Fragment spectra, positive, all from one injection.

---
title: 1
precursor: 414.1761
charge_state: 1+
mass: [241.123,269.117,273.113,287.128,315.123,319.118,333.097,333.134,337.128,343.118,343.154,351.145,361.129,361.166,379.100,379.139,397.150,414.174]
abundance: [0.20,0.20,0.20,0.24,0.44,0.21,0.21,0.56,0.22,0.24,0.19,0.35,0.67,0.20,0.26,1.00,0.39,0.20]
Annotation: Likely formula C19H24O9 ([M+NH4]+, ion C19H28NO9+). Observed at 264 s.
Assigned peaks: m/z 241.123 C16H17O2+; m/z 269.117 C17H17O3+; m/z 273.113 C16H17O4+; m/z 287.128 C17H19O4+; m/z 315.123 C18H19O5+ (loss of CH9NO4); m/z 319.118 C17H19O6+ (loss of C2H9NO3); m/z 333.097 C17H17O7+ (loss of C2H11NO2); m/z 333.134 C18H21O6+ (loss of CH7NO3); m/z 337.128 C17H21O7+ (loss of C2H7NO2); m/z 343.118 C19H19O6+ (loss of H9NO3); m/z 351.145 C18H23O7+ (loss of CH5NO2); m/z 361.129 C19H21O7+ (loss of 2 H2O + NH3); m/z 379.139 C19H23O8+ (loss of H2O + NH3); m/z 397.150 C19H25O9+ (loss of NH3); m/z 414.174 precursor

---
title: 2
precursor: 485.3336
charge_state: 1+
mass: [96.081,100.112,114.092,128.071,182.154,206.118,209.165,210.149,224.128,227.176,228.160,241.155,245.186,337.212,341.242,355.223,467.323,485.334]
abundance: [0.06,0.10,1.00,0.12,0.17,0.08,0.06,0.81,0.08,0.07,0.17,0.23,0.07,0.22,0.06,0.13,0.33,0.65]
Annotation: Likely formula C24H44N4O6 ([M+H]+, ion C24H45N4O6+). Observed at 268 s.
Assigned peaks: m/z 96.081 C6H10N+; m/z 100.112 C6H14N+; m/z 114.092 C6H12NO+; m/z 128.071 C6H10NO2+; m/z 182.154 C11H20NO+; m/z 206.118 C12H16NO2+; m/z 209.165 C12H21N2O+; m/z 210.149 C12H20NO2+; m/z 224.128 C12H18NO3+; m/z 227.176 C12H23N2O2+; m/z 228.160 C12H22NO3+; m/z 241.155 C12H21N2O3+; m/z 245.186 C12H25N2O3+; m/z 337.212 C18H29N2O4+; m/z 355.223 C18H31N2O5+; m/z 467.323 C24H43N4O5+ (loss of H2O); m/z 485.334 precursor

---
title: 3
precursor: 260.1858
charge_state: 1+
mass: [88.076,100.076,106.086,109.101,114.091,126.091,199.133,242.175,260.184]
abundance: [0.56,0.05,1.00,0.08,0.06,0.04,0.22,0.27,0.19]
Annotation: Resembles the [M+H]+ spectrum of a known compound (O=C(CCCCCCCCCO)N(CCO)CCO, m/z 276.2169); the precursor differs by -CH4. Formula C13H25NO4, [M+H]+. The link is tentative. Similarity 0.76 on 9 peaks. Observed at 268 s.
Assigned peaks: m/z 88.076 C4H10NO+; m/z 100.076 C5H10NO+; m/z 106.086 C4H12NO2+; m/z 114.091 C6H12NO+; m/z 126.091 C7H12NO+; m/z 199.133 C11H19O3+ (loss of C2H7NO); m/z 242.175 C13H24NO3+ (loss of H2O); m/z 260.184 precursor

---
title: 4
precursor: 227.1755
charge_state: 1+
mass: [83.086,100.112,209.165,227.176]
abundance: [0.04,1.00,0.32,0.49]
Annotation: Ion formula C12H23N2O2+; adduct and structure open. Observed at 265 s.
Assigned peaks: m/z 83.086 C6H11+; m/z 100.112 C6H14N+; m/z 209.165 C12H21N2O+ (loss of H2O); m/z 227.176 precursor

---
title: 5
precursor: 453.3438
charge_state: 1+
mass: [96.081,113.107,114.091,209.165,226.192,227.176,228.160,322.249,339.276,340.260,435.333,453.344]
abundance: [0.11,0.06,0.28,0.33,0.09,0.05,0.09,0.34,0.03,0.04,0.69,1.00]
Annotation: Ion formula C24H45N4O4+; adduct and structure open. Observed at 266 s.
Assigned peaks: m/z 96.081 C6H10N+; m/z 113.107 C6H13N2+; m/z 114.091 C6H12NO+; m/z 209.165 C12H21N2O+; m/z 226.192 C12H24N3O+; m/z 227.176 C12H23N2O2+; m/z 228.160 C12H22NO3+; m/z 322.249 C18H32N3O2+; m/z 339.276 C18H35N4O2+; m/z 340.260 C18H34N3O3+; m/z 435.333 C24H43N4O3+ (loss of H2O); m/z 453.344 precursor

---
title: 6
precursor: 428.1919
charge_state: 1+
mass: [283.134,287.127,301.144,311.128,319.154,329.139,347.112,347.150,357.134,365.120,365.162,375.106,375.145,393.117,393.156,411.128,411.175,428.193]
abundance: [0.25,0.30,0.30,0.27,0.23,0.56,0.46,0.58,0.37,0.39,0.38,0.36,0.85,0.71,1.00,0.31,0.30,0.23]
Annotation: Likely formula C20H26O9 ([M+NH4]+, ion C20H30NO9+). Observed at 271 s.
Assigned peaks: m/z 283.134 C18H19O3+; m/z 287.127 C17H19O4+; m/z 301.144 C18H21O4+; m/z 311.128 C19H19O4+; m/z 319.154 C18H23O5+; m/z 329.139 C19H21O5+ (loss of CH9NO4); m/z 347.112 C18H19O7+ (loss of C2H11NO2); m/z 347.150 C19H23O6+ (loss of CH7NO3); m/z 357.134 C20H21O6+ (loss of H9NO3); m/z 375.145 C20H23O7+ (loss of 2 H2O + NH3); m/z 393.156 C20H25O8+ (loss of H2O + NH3); m/z 428.193 precursor

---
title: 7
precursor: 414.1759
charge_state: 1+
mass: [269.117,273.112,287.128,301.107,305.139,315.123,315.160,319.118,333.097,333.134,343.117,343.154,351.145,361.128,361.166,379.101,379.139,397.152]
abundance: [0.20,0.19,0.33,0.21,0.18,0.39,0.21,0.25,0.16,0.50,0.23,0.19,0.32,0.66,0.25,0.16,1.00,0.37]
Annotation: Likely formula C19H24O9 ([M+NH4]+, ion C19H28NO9+). Observed at 270 s.
Assigned peaks: m/z 269.117 C17H17O3+; m/z 273.112 C16H17O4+; m/z 287.128 C17H19O4+; m/z 301.107 C17H17O5+; m/z 305.139 C17H21O5+; m/z 315.123 C18H19O5+ (loss of CH9NO4); m/z 319.118 C17H19O6+ (loss of C2H9NO3); m/z 333.097 C17H17O7+ (loss of C2H11NO2); m/z 333.134 C18H21O6+ (loss of CH7NO3); m/z 343.117 C19H19O6+ (loss of H9NO3); m/z 351.145 C18H23O7+ (loss of CH5NO2); m/z 361.128 C19H21O7+ (loss of 2 H2O + NH3); m/z 379.139 C19H23O8+ (loss of H2O + NH3)

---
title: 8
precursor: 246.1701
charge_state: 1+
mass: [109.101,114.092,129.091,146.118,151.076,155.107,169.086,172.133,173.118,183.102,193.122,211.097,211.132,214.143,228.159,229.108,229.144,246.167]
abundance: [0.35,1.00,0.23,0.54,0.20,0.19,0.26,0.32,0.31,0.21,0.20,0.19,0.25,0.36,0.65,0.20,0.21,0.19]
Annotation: Ion formula C12H24NO4+; adduct and structure open. Observed at 268 s.
Assigned peaks: m/z 109.101 C8H13+; m/z 114.092 C6H12NO+; m/z 129.091 C7H13O2+; m/z 146.118 C7H16NO2+; m/z 151.076 C9H11O2+ (loss of C3H13NO2); m/z 155.107 C9H15O2+ (loss of C3H9NO2); m/z 169.086 C9H13O3+ (loss of C3H11NO); m/z 172.133 C9H18NO2+ (loss of C3H6O2); m/z 173.118 C9H17O3+ (loss of C3H7NO); m/z 183.102 C10H15O3+ (loss of C2H9NO); m/z 193.122 C12H17O2+ (loss of 2 H2O + NH3); m/z 211.132 C12H19O3+ (loss of H2O + NH3); m/z 214.143 C11H20NO3+ (loss of CH4O); m/z 228.159 C12H22NO3+ (loss of H2O); m/z 229.144 C12H21O4+ (loss of NH3); m/z 246.167 precursor

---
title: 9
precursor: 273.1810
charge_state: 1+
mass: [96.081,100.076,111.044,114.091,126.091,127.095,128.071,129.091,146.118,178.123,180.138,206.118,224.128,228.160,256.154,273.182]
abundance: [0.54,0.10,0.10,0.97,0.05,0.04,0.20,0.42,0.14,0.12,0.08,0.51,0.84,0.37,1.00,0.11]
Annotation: Likely formula C13H24N2O4 ([M+H]+, ion C13H25N2O4+). Likely class: Fatty Acyls. Observed at 267 s.
Assigned peaks: m/z 96.081 C6H10N+; m/z 100.076 C5H10NO+; m/z 111.044 C6H7O2+; m/z 114.091 C6H12NO+; m/z 126.091 C7H12NO+; m/z 128.071 C6H10NO2+; m/z 129.091 C7H13O2+; m/z 146.118 C7H16NO2+; m/z 178.123 C11H16NO+ (loss of C2H9NO3); m/z 180.138 C11H18NO+ (loss of C2H7NO3); m/z 206.118 C12H16NO2+ (loss of CH9NO2); m/z 224.128 C12H18NO3+ (loss of CH7NO); m/z 228.160 C12H22NO3+ (loss of CH3NO); m/z 256.154 C13H22NO4+ (loss of NH3); m/z 273.182 precursor
Ranked candidates for C13H24N2O4 [M+H]+: COC(=O)CCCCCNC(=O)CCCCC(N)=O (in silico): 0.19; something else: 0.81

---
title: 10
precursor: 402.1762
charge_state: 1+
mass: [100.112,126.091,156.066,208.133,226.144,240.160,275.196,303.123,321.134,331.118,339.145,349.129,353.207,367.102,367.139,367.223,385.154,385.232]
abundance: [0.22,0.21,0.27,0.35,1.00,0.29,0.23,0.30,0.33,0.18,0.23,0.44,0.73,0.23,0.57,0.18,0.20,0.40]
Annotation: Ion formula C18H28NO9+; adduct and structure open. Observed at 263 s.
Assigned peaks: m/z 156.066 C7H10NO3+; m/z 208.133 C12H18NO2+; m/z 226.144 C12H20NO3+; m/z 240.160 C13H22NO3+; m/z 303.123 C17H19O5+ (loss of CH9NO4); m/z 321.134 C17H21O6+ (loss of CH7NO3); m/z 331.118 C18H19O6+ (loss of H9NO3); m/z 339.145 C17H23O7+ (loss of CH5NO2); m/z 349.129 C18H21O7+ (loss of 2 H2O + NH3); m/z 367.139 C18H23O8+ (loss of H2O + NH3)

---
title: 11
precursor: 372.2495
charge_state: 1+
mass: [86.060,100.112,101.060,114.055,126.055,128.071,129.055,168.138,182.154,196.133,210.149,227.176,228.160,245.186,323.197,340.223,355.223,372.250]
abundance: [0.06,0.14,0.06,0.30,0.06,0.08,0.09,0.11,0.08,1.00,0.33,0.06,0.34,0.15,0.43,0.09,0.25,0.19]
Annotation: Likely formula C18H33N3O5 ([M+H]+, ion C18H34N3O5+). Observed at 265 s.
Assigned peaks: m/z 86.060 C4H8NO+; m/z 100.112 C6H14N+; m/z 101.060 C5H9O2+; m/z 114.055 C5H8NO2+; m/z 126.055 C6H8NO2+; m/z 128.071 C6H10NO2+; m/z 129.055 C6H9O3+; m/z 168.138 C10H18NO+; m/z 182.154 C11H20NO+; m/z 196.133 C11H18NO2+; m/z 210.149 C12H20NO2+; m/z 227.176 C12H23N2O2+; m/z 228.160 C12H22NO3+; m/z 245.186 C12H25N2O3+; m/z 323.197 C17H27N2O4+ (loss of CH7NO); m/z 340.223 C17H30N3O4+ (loss of CH4O); m/z 355.223 C18H31N2O5+ (loss of NH3); m/z 372.250 precursor

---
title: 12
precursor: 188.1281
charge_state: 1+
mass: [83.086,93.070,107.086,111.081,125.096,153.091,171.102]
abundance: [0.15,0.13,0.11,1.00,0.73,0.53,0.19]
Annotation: Ion formula C9H18NO3+; adduct and structure open. Observed at 261 s.
Assigned peaks: m/z 83.086 C6H11+; m/z 93.070 C7H9+ (loss of C2H9NO3); m/z 107.086 C8H11+ (loss of CH7NO3); m/z 111.081 C7H11O+ (loss of C2H7NO2); m/z 125.096 C8H13O+ (loss of CH5NO2); m/z 153.091 C9H13O2+ (loss of H2O + NH3); m/z 171.102 C9H15O3+ (loss of NH3)

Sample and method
Source given for the study: environmental samples
Instrument: Q Exactive
This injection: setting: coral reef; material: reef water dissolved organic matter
Dataset: Moorea2021 Diel PearlJam Recharge
Tags: Coral reefs, DOM
